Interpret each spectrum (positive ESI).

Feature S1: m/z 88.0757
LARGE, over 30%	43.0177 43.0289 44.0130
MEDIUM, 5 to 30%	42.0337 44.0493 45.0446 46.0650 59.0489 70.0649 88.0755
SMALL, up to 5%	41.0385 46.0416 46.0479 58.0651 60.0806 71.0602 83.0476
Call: Ion C4H10NO+, likely [M+H]+ of C4H9NO; structure open. It comes off at 7.1 min. Energy setting: 35.
Peak formulas, by exact mass: 42.0337 C2H4N+ (loss of C2H6O); 43.0177 C2H3O+ (loss of C2H7N); 44.0130 CH2NO+ (loss of C3H8); 44.0493 C2H6N+ (loss of C2H4O); 46.0650 C2H8N+ (loss of C2H2O); 59.0489 C3H7O+ (loss of CH3N); 70.0649 C4H8N+ (loss of H2O); 88.0755 C4H10NO+ precursor

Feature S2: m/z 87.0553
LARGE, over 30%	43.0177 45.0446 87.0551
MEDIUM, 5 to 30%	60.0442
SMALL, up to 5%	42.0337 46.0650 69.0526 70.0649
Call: The ion is C3H7N2O+. It comes off at 7.1 min. Energy setting: 35.
Peak formulas, by exact mass: 43.0177 C2H3O+ (loss of CH4N2); 60.0442 C2H6NO+ (loss of HCN); 87.0551 C3H7N2O+ precursor

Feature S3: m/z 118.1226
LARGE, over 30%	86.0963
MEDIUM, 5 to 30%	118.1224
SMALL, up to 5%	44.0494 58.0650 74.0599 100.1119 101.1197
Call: The ion is C6H16NO+. It comes off at 7.4 min. Energy setting: 35.
Peak formulas, by exact mass: 58.0650 C3H8N+ (loss of C3H8O); 86.0963 C5H12N+ (loss of CH4O); 118.1224 C6H16NO+ precursor

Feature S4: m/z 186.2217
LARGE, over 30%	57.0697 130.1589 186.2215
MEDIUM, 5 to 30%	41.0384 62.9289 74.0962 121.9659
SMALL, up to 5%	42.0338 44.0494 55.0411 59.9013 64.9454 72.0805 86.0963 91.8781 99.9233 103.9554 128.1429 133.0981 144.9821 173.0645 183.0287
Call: The ion is C12H28N+. Class: Organonitrogen compounds. It comes off at 7.4 min. Energy setting: 35.
Peak formulas, by exact mass: 41.0384 C3H5+; 57.0697 C4H9+; 74.0962 C4H12N+; 86.0963 C5H12N+; 128.1429 C8H18N+ (loss of C4H10); 130.1589 C8H20N+ (loss of C4H8); 186.2215 C12H28N+ precursor

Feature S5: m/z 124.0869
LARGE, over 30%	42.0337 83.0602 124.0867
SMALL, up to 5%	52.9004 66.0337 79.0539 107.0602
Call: The ion is C6H10N3+. It comes off at 7.7 min. Energy setting: 35.
Peak formulas, by exact mass: 42.0337 C2H4N+ (loss of C4H6N2); 66.0337 C4H4N+ (loss of C2H6N2); 83.0602 C4H7N2+ (loss of C2H3N); 107.0602 C6H7N2+ (loss of NH3); 124.0867 C6H10N3+ precursor

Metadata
Organism: Homo sapiens
Acquired on: Thermo Orbitrap Fusion Lumos Tribrid
Study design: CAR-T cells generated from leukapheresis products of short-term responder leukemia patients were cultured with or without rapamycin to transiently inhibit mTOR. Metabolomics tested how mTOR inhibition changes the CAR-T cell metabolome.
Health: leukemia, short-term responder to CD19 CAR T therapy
Method: HILIC positive mode
Material: CAR-T cells
Treatment: rapamycin (mTOR inhibitor)
This injection: outcome: Short term responders
Data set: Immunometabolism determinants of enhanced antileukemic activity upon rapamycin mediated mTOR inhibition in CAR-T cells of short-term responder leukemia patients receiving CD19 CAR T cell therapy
